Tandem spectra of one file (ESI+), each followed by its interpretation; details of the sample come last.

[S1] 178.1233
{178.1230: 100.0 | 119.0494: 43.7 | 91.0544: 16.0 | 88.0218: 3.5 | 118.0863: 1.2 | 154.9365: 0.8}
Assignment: Ion formula C11H16NO+; adduct and structure open. RT 39 s.
Peak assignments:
- 91.0544 C7H7+ (loss of C4H9NO)
- 119.0494 C8H7O+ (loss of C3H9N)
- 178.1230 precursor
Ranked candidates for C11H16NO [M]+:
- trimethyl(phenacyl)azanium, C[N+](C)(C)CC(=O)c1ccccc1: 0.15
- (2-formylphenyl)methyl-trimethylazanium, C[N+](C)(C)Cc1ccccc1C=O: 0.05
- not listed: 0.80

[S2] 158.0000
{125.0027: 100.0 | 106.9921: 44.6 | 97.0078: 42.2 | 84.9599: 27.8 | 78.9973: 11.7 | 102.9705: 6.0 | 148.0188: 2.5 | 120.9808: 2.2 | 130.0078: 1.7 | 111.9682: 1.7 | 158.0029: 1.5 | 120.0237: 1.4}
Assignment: No annotation. RT 47 s.

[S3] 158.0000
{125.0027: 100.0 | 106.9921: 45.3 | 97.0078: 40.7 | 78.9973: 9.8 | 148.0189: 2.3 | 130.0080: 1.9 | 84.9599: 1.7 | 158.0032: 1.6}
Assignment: No confident match or formula. RT 52 s.

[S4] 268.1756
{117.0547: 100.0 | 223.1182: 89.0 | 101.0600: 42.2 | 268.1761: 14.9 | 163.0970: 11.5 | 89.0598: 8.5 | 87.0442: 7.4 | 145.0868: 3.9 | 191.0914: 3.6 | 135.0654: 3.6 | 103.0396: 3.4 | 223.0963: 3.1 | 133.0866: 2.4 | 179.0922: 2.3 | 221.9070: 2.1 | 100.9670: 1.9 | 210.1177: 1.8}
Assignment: Ion formula C11H26NO6+; adduct and structure open. Class: Carboxylic acids and derivatives. RT 170 s.
Peak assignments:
- 87.0442 C4H7O2+
- 89.0598 C4H9O2+
- 101.0600 C5H9O2+
- 117.0547 C5H9O3+
- 163.0970 C7H15O4+
- 223.1182 C9H19O6+ (loss of C2H7N)
- 268.1761 precursor

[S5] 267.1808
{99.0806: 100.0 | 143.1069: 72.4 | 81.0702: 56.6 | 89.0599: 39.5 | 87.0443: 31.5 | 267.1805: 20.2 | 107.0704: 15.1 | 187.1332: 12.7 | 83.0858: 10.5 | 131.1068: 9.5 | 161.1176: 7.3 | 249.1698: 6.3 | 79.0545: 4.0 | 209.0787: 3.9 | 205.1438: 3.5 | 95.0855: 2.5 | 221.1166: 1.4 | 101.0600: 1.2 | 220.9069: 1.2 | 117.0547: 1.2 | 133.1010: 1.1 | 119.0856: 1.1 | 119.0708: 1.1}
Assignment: Likely formula C12H26O6 ([M+H]+, ion C12H27O6+). Class: Organooxygen compounds. RT 224 s.
Peak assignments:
- 81.0702 C6H9+
- 83.0858 C6H11+
- 87.0443 C4H7O2+
- 89.0599 C4H9O2+
- 99.0806 C6H11O+
- 107.0704 C4H11O3+
- 131.1068 C7H15O2+
- 143.1069 C8H15O2+
- 161.1176 C8H17O3+
- 187.1332 C10H19O3+ (loss of C2H8O3)
- 249.1698 C12H25O5+ (loss of H2O)
- 267.1805 precursor
Ranked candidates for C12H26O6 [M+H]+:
- CCC(CO)(COCCO)COCCOCCO (in silico): 0.09
- 2-[2,2-bis(2-hydroxyethoxymethyl)butoxy]ethanol, CCC(COCCO)(COCCO)COCCO: 0.03
- not listed: 0.88

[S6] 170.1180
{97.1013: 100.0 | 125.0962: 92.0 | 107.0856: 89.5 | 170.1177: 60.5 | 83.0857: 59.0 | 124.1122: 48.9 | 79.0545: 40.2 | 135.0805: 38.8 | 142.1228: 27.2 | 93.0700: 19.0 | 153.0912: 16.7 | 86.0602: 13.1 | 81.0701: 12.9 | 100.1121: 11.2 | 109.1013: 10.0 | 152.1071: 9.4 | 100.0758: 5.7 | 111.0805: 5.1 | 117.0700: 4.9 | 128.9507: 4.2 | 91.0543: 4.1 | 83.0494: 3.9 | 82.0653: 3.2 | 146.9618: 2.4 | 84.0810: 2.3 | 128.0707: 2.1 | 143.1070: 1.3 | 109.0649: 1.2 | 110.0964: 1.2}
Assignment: Ion formula C9H16NO2+; adduct and structure open. RT 241 s.
Peak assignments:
- 79.0545 C6H7+ (loss of C3H9NO2)
- 81.0701 C6H9+ (loss of C3H7NO2)
- 83.0857 C6H11+ (loss of C3H5NO2)
- 86.0602 C4H8NO+ (loss of C5H8O)
- 91.0543 C7H7+ (loss of C2H9NO2)
- 93.0700 C7H9+ (loss of C2H7NO2)
- 97.1013 C7H13+ (loss of C2H3NO2)
- 100.0758 C5H10NO+ (loss of C4H6O)
- 100.1121 C6H14N+ (loss of C3H2O2)
- 107.0856 C8H11+ (loss of CH5NO2)
- 109.1013 C8H13+ (loss of CH3NO2)
- 111.0805 C7H11O+ (loss of C2H5NO)
- 117.0700 C9H9+ (loss of 2 H2O + NH3)
- 124.1122 C8H14N+ (loss of CH2O2)
- 125.0962 C8H13O+ (loss of CH3NO)
- 135.0805 C9H11O+ (loss of H2O + NH3)
- 142.1228 C8H16NO+ (loss of CO)
- 152.1071 C9H14NO+ (loss of H2O)
- 153.0912 C9H13O2+ (loss of NH3)
- 170.1177 precursor

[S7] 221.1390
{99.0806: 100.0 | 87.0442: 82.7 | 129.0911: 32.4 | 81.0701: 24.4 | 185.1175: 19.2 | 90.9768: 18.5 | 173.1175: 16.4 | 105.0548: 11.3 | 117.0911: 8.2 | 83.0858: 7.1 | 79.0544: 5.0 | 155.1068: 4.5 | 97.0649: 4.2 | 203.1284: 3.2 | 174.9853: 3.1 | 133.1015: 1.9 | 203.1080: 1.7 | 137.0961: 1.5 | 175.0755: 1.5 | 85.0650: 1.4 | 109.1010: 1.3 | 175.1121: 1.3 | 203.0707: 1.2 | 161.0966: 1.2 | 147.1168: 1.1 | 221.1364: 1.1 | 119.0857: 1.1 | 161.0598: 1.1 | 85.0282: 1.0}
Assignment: Likely formula C10H20O5 ([M+H]+, ion C10H21O5+). RT 241 s.
Peak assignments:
- 79.0544 C6H7+
- 81.0701 C6H9+
- 83.0858 C6H11+
- 87.0442 C4H7O2+
- 97.0649 C6H9O+
- 99.0806 C6H11O+
- 105.0548 C4H9O3+
- 117.0911 C6H13O2+
- 129.0911 C7H13O2+ (loss of C3H8O3)
- 155.1068 C9H15O2+ (loss of CH6O3)
- 173.1175 C9H17O3+ (loss of CH4O2)
- 185.1175 C10H17O3+ (loss of 2 H2O)
- 221.1364 precursor

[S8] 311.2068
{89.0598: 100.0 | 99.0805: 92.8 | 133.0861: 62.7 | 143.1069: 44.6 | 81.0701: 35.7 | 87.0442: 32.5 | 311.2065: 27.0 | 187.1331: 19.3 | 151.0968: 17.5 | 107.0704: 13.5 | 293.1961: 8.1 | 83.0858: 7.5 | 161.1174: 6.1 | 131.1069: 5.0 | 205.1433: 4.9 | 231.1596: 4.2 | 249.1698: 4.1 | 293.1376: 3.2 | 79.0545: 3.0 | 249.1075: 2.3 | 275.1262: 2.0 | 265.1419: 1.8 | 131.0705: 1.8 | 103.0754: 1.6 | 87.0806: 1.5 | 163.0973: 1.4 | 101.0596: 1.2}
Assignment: Likely formula C14H30O7 ([M+H]+, ion C14H31O7+). RT 247 s.
Peak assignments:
- 81.0701 C6H9+
- 83.0858 C6H11+
- 87.0442 C4H7O2+
- 89.0598 C4H9O2+
- 99.0805 C6H11O+
- 107.0704 C4H11O3+
- 131.1069 C7H15O2+
- 133.0861 C6H13O3+
- 143.1069 C8H15O2+
- 161.1174 C8H17O3+
- 205.1433 C10H21O4+
- 231.1596 C12H23O4+ (loss of C2H8O3)
- 249.1698 C12H25O5+ (loss of C2H6O2)
- 293.1961 C14H29O6+ (loss of H2O)
- 311.2065 precursor

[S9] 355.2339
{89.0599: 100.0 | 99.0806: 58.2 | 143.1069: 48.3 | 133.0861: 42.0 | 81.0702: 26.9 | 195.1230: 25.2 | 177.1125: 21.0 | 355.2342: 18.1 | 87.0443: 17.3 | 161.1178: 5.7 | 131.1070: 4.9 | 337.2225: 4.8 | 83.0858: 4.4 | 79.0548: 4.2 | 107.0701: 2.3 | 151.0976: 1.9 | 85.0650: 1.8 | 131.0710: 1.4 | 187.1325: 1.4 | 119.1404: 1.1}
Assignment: Likely formula C16H34O8 ([M+H]+, ion C16H35O8+). Class: Organooxygen compounds. RT 264 s.
Peak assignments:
- 79.0548 C6H7+
- 81.0702 C6H9+
- 83.0858 C6H11+
- 87.0443 C4H7O2+
- 89.0599 C4H9O2+
- 99.0806 C6H11O+
- 131.1070 C7H15O2+
- 133.0861 C6H13O3+
- 143.1069 C8H15O2+
- 161.1178 C8H17O3+
- 177.1125 C8H17O4+
- 195.1230 C8H19O5+
- 337.2225 C16H33O7+ (loss of H2O)
- 355.2342 precursor
Ranked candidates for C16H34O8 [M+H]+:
- CCC(CO)(COCCOCCO)COCCOCCOCCO (in silico): 0.15
- not listed: 0.85

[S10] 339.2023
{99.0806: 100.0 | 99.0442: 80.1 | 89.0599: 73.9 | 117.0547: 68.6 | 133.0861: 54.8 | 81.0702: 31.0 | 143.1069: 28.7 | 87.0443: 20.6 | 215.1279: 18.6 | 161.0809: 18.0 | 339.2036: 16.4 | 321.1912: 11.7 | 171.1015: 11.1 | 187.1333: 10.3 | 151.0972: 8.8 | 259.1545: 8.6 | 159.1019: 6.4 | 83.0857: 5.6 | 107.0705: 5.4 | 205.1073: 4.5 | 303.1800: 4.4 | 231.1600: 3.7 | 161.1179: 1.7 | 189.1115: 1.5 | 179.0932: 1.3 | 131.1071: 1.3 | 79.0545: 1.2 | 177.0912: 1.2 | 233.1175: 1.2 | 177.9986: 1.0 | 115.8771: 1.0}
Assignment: Likely formula C15H30O8 ([M+H]+, ion C15H31O8+). RT 274 s.
Peak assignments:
- 81.0702 C6H9+
- 83.0857 C6H11+
- 87.0443 C4H7O2+
- 89.0599 C4H9O2+
- 99.0442 C5H7O2+
- 99.0806 C6H11O+
- 107.0705 C4H11O3+
- 117.0547 C5H9O3+
- 133.0861 C6H13O3+
- 143.1069 C8H15O2+
- 159.1019 C8H15O3+
- 161.0809 C7H13O4+
- 171.1015 C9H15O3+
- 187.1333 C10H19O3+
- 205.1073 C9H17O5+
- 259.1545 C13H23O5+ (loss of C2H8O3)
- 303.1800 C15H27O6+ (loss of 2 H2O)
- 321.1912 C15H29O7+ (loss of H2O)
- 339.2036 precursor

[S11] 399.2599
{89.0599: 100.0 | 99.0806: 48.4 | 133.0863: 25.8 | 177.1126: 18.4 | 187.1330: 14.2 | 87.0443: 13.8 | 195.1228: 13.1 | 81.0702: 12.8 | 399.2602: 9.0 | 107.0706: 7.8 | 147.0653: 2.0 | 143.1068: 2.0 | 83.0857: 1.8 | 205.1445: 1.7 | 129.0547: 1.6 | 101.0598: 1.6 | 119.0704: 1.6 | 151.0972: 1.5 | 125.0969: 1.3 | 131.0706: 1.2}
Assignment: Likely formula C18H38O9 ([M+H]+, ion C18H39O9+). Class: Organooxygen compounds. RT 280 s.
Peak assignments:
- 81.0702 C6H9+
- 87.0443 C4H7O2+
- 89.0599 C4H9O2+
- 99.0806 C6H11O+
- 107.0706 C4H11O3+
- 133.0863 C6H13O3+
- 177.1126 C8H17O4+
- 187.1330 C10H19O3+
- 195.1228 C8H19O5+
- 399.2602 precursor
Ranked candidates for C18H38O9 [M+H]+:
- CCC(CO)(COCCOCCOCCO)COCCOCCOCCO (in silico): 0.08
- CCC(COCCOCCO)(COCCOCCO)COCCOCCO: 0.05
- not listed: 0.87

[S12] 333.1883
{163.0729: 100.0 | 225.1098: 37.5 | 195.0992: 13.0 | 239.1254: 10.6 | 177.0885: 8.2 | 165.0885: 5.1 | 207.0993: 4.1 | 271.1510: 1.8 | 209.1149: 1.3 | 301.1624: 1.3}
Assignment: Likely formula C12H24N6O5 ([M+H]+, ion C12H25N6O5+). RT 292 s.
Peak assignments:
- 163.0729 C6H7N6+
- 165.0885 C6H9N6+
- 177.0885 C7H9N6+
- 239.1254 C9H15N6O2+ (loss of C3H10O3)
Ranked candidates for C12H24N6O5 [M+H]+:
- COCN(COC)c1nc(NCO)nc(N(COC)COC)n1: 0.47
- COCNc1nc(N(CO)COC)nc(N(COC)COC)n1: 0.30
- not listed: 0.23

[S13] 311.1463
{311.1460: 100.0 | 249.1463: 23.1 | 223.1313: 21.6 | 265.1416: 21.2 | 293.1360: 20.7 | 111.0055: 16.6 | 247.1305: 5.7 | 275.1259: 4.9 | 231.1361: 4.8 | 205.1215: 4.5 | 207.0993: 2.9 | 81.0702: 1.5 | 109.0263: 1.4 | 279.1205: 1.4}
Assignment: Likely formula C14H24O6 ([M+Na]+, ion C14H24NaO6+). RT 295 s.
Peak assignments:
- 81.0702 C6H9+
- 109.0263 C4H6NaO2+
- 111.0055 C3H4NaO3+
- 207.0993 C10H16NaO3+
- 223.1313 C11H20NaO3+ (loss of C3H4O3)
- 231.1361 C13H20NaO2+ (loss of CH4O4)
- 247.1305 C13H20NaO3+ (loss of CH2O2 + H2O)
- 249.1463 C13H22NaO3+ (loss of CH2O3)
- 265.1416 C13H22NaO4+ (loss of CH2O2)
- 279.1205 C13H20NaO5+ (loss of CH4O)
- 293.1360 C14H22NaO5+ (loss of H2O)
- 311.1460 precursor
Ranked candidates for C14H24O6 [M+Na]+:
- 3,10-dihydroxy-4,9-dimethyldodec-6-enedioic acid, CC(CC=CCC(C)C(O)CC(=O)O)C(O)CC(=O)O: 0.19
- not listed: 0.81

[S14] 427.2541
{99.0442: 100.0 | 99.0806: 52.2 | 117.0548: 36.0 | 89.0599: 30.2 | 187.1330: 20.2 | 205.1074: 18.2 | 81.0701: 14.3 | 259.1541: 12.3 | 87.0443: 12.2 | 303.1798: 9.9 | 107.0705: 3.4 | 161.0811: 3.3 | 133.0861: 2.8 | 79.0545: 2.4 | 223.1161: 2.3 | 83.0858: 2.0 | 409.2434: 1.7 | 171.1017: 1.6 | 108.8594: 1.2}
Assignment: The ion is best explained as C19H39O10+. RT 301 s.
Peak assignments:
- 81.0701 C6H9+
- 87.0443 C4H7O2+
- 89.0599 C4H9O2+
- 99.0442 C5H7O2+
- 99.0806 C6H11O+
- 117.0548 C5H9O3+
- 187.1330 C10H19O3+
- 205.1074 C9H17O5+

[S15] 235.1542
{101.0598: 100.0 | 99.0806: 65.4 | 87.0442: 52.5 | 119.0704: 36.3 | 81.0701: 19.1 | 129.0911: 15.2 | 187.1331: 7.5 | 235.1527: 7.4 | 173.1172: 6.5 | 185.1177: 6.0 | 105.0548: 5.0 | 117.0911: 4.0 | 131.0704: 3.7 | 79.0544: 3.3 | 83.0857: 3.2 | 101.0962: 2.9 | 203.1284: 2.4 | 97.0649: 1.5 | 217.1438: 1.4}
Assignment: Likely formula C11H22O5 ([M+H]+, ion C11H23O5+). RT 313 s.
Peak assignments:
- 81.0701 C6H9+
- 87.0442 C4H7O2+
- 99.0806 C6H11O+
- 101.0598 C5H9O2+
- 105.0548 C4H9O3+
- 117.0911 C6H13O2+
- 119.0704 C5H11O3+
- 129.0911 C7H13O2+
- 173.1172 C9H17O3+ (loss of C2H6O2)
- 185.1177 C10H17O3+ (loss of CH6O2)
- 187.1331 C10H19O3+ (loss of CH4O2)
- 235.1527 precursor
Ranked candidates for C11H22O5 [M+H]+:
- CCC1(COCC(CO)(CO)CO)COC1: 0.09
- CCC(CO)(CO)COCC(C)C(=O)OC (in silico): 0.08
- not listed: 0.83

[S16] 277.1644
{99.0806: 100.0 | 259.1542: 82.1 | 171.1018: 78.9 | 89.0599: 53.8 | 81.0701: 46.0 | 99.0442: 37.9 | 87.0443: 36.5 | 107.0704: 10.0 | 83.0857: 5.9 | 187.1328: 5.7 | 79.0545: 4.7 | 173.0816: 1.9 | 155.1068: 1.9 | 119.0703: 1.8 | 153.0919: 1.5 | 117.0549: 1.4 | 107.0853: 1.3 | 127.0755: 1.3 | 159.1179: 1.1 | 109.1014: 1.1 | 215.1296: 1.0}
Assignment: Likely formula C13H24O6 ([M+H]+, ion C13H25O6+). RT 321 s.
Peak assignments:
- 79.0545 C6H7+
- 81.0701 C6H9+
- 83.0857 C6H11+
- 87.0443 C4H7O2+
- 89.0599 C4H9O2+
- 99.0442 C5H7O2+
- 99.0806 C6H11O+
- 107.0704 C4H11O3+
- 171.1018 C9H15O3+
- 187.1328 C10H19O3+ (loss of C3H6O3)
- 259.1542 C13H23O5+ (loss of H2O)

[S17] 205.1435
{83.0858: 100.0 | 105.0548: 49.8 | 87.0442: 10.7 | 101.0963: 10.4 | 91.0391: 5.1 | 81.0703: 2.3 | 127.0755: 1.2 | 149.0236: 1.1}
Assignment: Likely formula C10H20O4 ([M+H]+, ion C10H21O4+). RT 321 s.
Peak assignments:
- 83.0858 C6H11+
- 87.0442 C4H7O2+
- 91.0391 C3H7O3+
- 101.0963 C6H13O+
- 105.0548 C4H9O3+
Ranked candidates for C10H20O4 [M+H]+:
- COCCC(=O)OCCCCCCO (in silico): 0.08
- CC(O)CC(=O)OCCCCCCO (in silico): 0.03
- not listed: 0.89

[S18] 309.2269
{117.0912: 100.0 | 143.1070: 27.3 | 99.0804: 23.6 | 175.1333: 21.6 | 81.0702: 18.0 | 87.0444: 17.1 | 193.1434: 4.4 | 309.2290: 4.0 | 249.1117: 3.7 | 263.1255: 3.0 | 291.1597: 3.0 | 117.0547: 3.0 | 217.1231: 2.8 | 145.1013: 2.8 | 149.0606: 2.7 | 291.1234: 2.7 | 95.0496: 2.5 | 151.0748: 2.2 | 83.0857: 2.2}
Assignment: Likely formula C15H32O6 ([M+H]+, ion C15H33O6+). Class: Organooxygen compounds. RT 323 s.
Peak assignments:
- 81.0702 C6H9+
- 87.0444 C4H7O2+
- 99.0804 C6H11O+
- 117.0912 C6H13O2+
- 143.1070 C8H15O2+
- 175.1333 C9H19O3+
- 193.1434 C9H21O4+
- 309.2290 precursor
Ranked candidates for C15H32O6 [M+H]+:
- PPG (5), CC(O)COC(C)COC(C)COC(C)COC(C)CO: 0.19
- OCCCOCCCOCCCOCCCOCCCO: 0.10
- CC(O)COCC(C)OC(C)COCC(C)OC(C)CO: 0.08
- CC(O)COC(C)COCC(C)OCC(C)OCC(C)O: 0.05
- CC(O)COCC(C)OCC(C)OCC(C)OCC(C)O (in silico): 0.03
- not listed: 0.55

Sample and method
Source given for the study: environmental samples
Mass spectrometer: Q Exactive
Sample: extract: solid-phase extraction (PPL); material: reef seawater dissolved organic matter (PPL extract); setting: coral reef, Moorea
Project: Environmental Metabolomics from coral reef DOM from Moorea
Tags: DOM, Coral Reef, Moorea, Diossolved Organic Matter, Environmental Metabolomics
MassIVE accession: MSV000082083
